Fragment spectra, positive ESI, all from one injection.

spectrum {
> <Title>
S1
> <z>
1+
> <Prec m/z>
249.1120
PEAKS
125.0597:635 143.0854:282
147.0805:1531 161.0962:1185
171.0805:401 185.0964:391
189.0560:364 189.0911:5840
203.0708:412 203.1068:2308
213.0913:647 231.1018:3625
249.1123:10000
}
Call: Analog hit: 7,8-dihydroxy-3,5,7-trimethyl-8H-isochromen-6-one | CC1=CC2=C(C)C(=O)C(C)(O)C(O)C2=CO1 | [M+H]+ | delta +26.0157 | +C2H2. Ion C14H17O4+, neutral C14H16O4. The scaffold is a hypothesis. Eluted at 2.8 min.
Peak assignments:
- 143.0854: C11H11+ loss of C3H6O4
- 147.0805: C10H11O+ loss of C4H6O3
- 161.0962: C11H13O+ loss of C3H4O3
- 171.0805: C12H11O+ loss of C2H6O3
- 185.0964: C13H13O+ loss of CH2O2 + H2O
- 189.0911: C12H13O2+ loss of C2H4O2
- 203.1068: C13H15O2+ loss of CH2O2
- 231.1018: C14H15O3+ loss of H2O
- 249.1123: C14H17O4+ (precursor)

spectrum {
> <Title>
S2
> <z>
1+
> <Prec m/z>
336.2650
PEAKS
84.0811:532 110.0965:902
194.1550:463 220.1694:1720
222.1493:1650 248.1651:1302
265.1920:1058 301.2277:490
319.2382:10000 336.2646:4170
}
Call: Likely formula C19H33N3O2 ([M+H]+, ion C19H34N3O2+). (p = 0.73). Eluted at 2.8 min.
Peak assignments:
- 84.0811: C5H10N+
- 110.0965: C7H12N+
- 194.1550: C12H20NO+ loss of C7H14N2O
- 220.1694: C14H22NO+ loss of C5H12N2O
- 222.1493: C13H20NO2+ loss of C6H14N2
- 248.1651: C15H22NO2+ loss of C4H12N2
- 265.1920: C15H25N2O2+ loss of C4H9N
- 301.2277: C19H29N2O+ loss of H2O + NH3
- 319.2382: C19H31N2O2+ loss of NH3
- 336.2646: C19H34N3O2+ (precursor)

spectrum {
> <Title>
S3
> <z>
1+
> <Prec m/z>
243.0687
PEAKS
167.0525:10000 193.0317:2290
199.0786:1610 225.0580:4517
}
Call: Likely formula C11H14O4S ([M+H]+, ion C11H15O4S+). (p = 0.99). Eluted at 2.9 min.
Structure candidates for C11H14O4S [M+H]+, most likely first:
- COC(=CC(=O)O)C1=C(C)SC(C)CC1=O (0.44)
- COC(=CC(=O)O)C1=C(C)SC(=O)CC1C (0.18)
- 3,4-diethyl-5-methoxycarbonylthiophene-2-carboxylic acid, CCc1c(C(=O)O)sc(C(=O)OC)c1CC (0.03)
- other (0.35)
Peak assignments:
- 167.0525: C9H11OS+ loss of C2H4O3
- 193.0317: C10H9O2S+ loss of CH6O2
- 199.0786: C10H15O2S+ loss of CO2
- 225.0580: C11H13O3S+ loss of H2O

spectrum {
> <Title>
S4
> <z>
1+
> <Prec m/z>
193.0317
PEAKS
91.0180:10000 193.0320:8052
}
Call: Tentative composition C10H9O2S+. Possibly formed in the source. (p = 0.52). Eluted at 2.9 min.

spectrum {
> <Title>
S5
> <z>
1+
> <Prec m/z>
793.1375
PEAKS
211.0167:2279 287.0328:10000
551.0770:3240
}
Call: Unassigned. Eluted at 2.9 min.

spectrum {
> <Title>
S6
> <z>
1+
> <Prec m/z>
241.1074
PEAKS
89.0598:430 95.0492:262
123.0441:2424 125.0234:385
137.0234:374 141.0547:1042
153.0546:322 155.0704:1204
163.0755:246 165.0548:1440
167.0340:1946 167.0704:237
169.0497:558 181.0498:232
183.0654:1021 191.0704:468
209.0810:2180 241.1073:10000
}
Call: Likely formula C12H16O5 ([M+H]+, ion C12H17O5+). (p = 0.95). Eluted at 2.9 min.
Structure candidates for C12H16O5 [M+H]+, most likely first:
- Pyrenocine E, COc1cc(=O)oc(C)c1C(=O)CC(C)OC (0.10)
- 5-methoxycochlione B, COC1C2=C(OC(C)(C)CC2=O)C2OC2C1O (0.06)
- other (0.84)
Peak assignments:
- 89.0598: C4H9O2+ loss of C8H8O3
- 95.0492: C6H7O+ loss of C6H10O4
- 123.0441: C7H7O2+ loss of C5H10O3
- 125.0234: C6H5O3+ loss of C6H12O2
- 137.0234: C7H5O3+ loss of C5H12O2
- 141.0547: C7H9O3+ loss of C5H8O2
- 153.0546: C8H9O3+ loss of C4H8O2
- 155.0704: C8H11O3+ loss of C4H6O2
- 163.0755: C10H11O2+ loss of C2H6O3
- 165.0548: C9H9O3+ loss of C3H8O2
- 167.0340: C8H7O4+ loss of C4H10O
- 167.0704: C9H11O3+ loss of C3H6O2
- 169.0497: C8H9O4+ loss of C4H8O
- 181.0498: C9H9O4+ loss of C3H8O
- 183.0654: C9H11O4+ loss of C3H6O
- 191.0704: C11H11O3+ loss of CH6O2
- 209.0810: C11H13O4+ loss of CH4O
- 241.1073: C12H17O5+ (precursor)

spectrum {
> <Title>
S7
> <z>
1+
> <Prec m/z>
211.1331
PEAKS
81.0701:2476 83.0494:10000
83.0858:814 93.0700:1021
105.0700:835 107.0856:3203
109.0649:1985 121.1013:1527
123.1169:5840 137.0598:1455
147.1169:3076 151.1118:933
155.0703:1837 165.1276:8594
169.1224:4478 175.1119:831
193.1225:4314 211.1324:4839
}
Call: The ion is C12H19O3+. (p = 1.00). Eluted at 2.9 min.
Peak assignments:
- 81.0701: C6H9+ loss of C6H10O3
- 83.0494: C5H7O+ loss of C7H12O2
- 83.0858: C6H11+ loss of C6H8O3
- 93.0700: C7H9+ loss of C5H10O3
- 105.0700: C8H9+ loss of C4H10O3
- 107.0856: C8H11+ loss of C4H8O3
- 109.0649: C7H9O+ loss of C5H10O2
- 121.1013: C9H13+ loss of C3H6O3
- 123.1169: C9H15+ loss of C3H4O3
- 137.0598: C8H9O2+ loss of C4H10O
- 147.1169: C11H15+ loss of CH2O2 + H2O
- 151.1118: C10H15O+ loss of C2H4O2
- 155.0703: C8H11O3+ loss of C4H8
- 165.1276: C11H17O+ loss of CH2O2
- 169.1224: C10H17O2+ loss of C2H2O
- 175.1119: C12H15O+ loss of 2 H2O
- 193.1225: C12H17O2+ loss of H2O
- 211.1324: C12H19O3+ (precursor)

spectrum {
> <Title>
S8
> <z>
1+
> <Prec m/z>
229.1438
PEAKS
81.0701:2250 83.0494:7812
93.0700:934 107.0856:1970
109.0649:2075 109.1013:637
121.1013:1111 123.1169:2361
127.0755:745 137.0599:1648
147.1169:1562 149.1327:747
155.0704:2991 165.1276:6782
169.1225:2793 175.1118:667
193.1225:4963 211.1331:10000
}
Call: Likely formula C12H20O4 ([M+H]+, ion C12H21O4+). (p = 0.98). Eluted at 2.9 min.
Peak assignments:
- 81.0701: C6H9+ loss of C6H12O4
- 83.0494: C5H7O+ loss of C7H14O3
- 93.0700: C7H9+ loss of C5H12O4
- 107.0856: C8H11+ loss of C4H10O4
- 109.0649: C7H9O+ loss of C5H12O3
- 109.1013: C8H13+ loss of C4H8O4
- 121.1013: C9H13+ loss of C3H8O4
- 123.1169: C9H15+ loss of C3H6O4
- 127.0755: C7H11O2+ loss of C5H10O2
- 147.1169: C11H15+ loss of CH6O4
- 149.1327: C11H17+ loss of CH4O4
- 155.0704: C8H11O3+ loss of C4H10O
- 165.1276: C11H17O+ loss of CH2O2 + H2O
- 169.1225: C10H17O2+ loss of C2H4O2
- 175.1118: C12H15O+ loss of 3 H2O
- 193.1225: C12H17O2+ loss of 2 H2O
- 211.1331: C12H19O3+ loss of H2O

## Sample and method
Species: Bacillus subtilis
Instrument: Q Exactive
Study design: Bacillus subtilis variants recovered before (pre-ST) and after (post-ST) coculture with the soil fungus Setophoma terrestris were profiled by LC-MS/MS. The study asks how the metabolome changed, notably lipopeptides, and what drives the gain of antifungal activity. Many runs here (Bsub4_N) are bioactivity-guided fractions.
Project: Bacillus-Fungus interaction IV
